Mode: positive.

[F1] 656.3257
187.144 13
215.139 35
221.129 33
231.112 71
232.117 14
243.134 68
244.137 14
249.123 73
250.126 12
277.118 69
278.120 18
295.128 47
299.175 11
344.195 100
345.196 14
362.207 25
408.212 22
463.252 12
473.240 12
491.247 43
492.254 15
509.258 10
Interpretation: C33H46N5O9+; most likely C33H45N5O9 as [M+H]+. No structure assigned. (p = 1.00). Retention time: 373 s.
Assigned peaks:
  187.144 C9H19N2O2+
  215.139 C10H19N2O3+
  221.129 C12H17N2O2+
  231.112 C13H15N2O2+
  243.134 C11H19N2O4+
  249.123 C13H17N2O3+
  277.118 C14H17N2O4+
  295.128 C14H19N2O5+
  299.175 C18H23N2O2+
  362.207 C19H28N3O4+

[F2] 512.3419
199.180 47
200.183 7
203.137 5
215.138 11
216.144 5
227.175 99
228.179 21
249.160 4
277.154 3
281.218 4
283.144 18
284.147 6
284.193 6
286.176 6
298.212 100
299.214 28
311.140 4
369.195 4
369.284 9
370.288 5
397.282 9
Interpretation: C25H46N5O6+; most likely C25H45N5O6 as [M+H]+. No structure assigned. Likely class: Polypeptides. (p = 0.95). Retention time: 282 s.
Assigned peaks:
  199.180 C11H23N2O+
  215.138 C10H19N2O3+
  216.144 C8H18N5O2+
  227.175 C12H23N2O2+
  249.160 C14H21N2O2+
  284.193 C9H26N5O5+
  286.176 C13H24N3O4+
  298.212 C15H28N3O3+
  369.284 C19H37N4O3+
  397.282 C20H37N4O4+

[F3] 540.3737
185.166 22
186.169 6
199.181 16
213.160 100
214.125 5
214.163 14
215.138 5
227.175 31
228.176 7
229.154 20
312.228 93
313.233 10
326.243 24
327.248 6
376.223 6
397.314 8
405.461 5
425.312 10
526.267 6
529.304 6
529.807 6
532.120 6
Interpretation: C27H50N5O6+; most likely C27H49N5O6 as [M+H]+. No structure assigned. (p = 0.98). Retention time: 319 s.
Assigned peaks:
  185.166 C10H21N2O+
  199.181 C11H23N2O+
  213.160 C11H21N2O2+
  215.138 C10H19N2O3+
  227.175 C12H23N2O2+
  229.154 C11H21N2O3+
  312.228 C16H30N3O3+
  326.243 C17H32N3O3+
  425.312 C22H41N4O4+

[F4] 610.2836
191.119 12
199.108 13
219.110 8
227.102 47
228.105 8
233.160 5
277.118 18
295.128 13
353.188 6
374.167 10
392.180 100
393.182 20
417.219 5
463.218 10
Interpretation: C31H40N5O8+; most likely C31H39N5O8 as [M+H]+. No structure assigned. (p = 0.99). Retention time: 290 s.
Chance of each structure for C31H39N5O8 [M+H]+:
  CC(NC(=O)C(N)Cc1ccccc1)C(=O)N1CCCC1C(=O)NC(CCC(=O)O)C(=O)NC(Cc1ccccc1)C(=O)O (in silico) (18%)
  none of these (82%)
Assigned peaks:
  191.119 C11H15N2O+
  199.108 C9H15N2O3+
  227.102 C10H15N2O4+
  233.160 C9H21N4O3+
  277.118 C14H17N2O4+
  295.128 C14H19N2O5+
  374.167 C14H24N5O7+
  417.219 C26H29N2O3+
  463.218 C22H31N4O7+

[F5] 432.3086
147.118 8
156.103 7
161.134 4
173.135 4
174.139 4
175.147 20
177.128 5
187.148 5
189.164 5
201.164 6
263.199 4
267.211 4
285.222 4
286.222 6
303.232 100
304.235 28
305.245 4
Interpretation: Level 2: Pellasoren A | C26H41NO4 | [M+H]+ | C(=C(C)C=CCC(C)C1OC(=O)C(C)CC1C)C(C)=CC(C)NC(=O)C(=CCC)OC. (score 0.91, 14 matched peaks). Retention time: 818 s.
Assigned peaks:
  175.147 C13H19+
  177.128 C12H17O+
  187.148 C14H19+
  189.164 C14H21+
  201.164 C15H21+
  263.199 C17H27O2+
  267.211 C20H27+
  285.222 C20H29O+
  303.232 C20H31O2+ from *C(C)C=C(C)C=C(C)C=CCC(C)C1OC(=O)C(C)CC1C

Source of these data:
Species: Sorangium cellulosum
MS platform: maXis 4G
This injection: strain: So ce38; medium: H medium; method: SPL-MS2; extract: culture extract
Dataset: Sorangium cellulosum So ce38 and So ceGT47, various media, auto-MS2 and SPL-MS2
Keywords: myxobacteria, Sorangium cellulosum, SPL-MS2
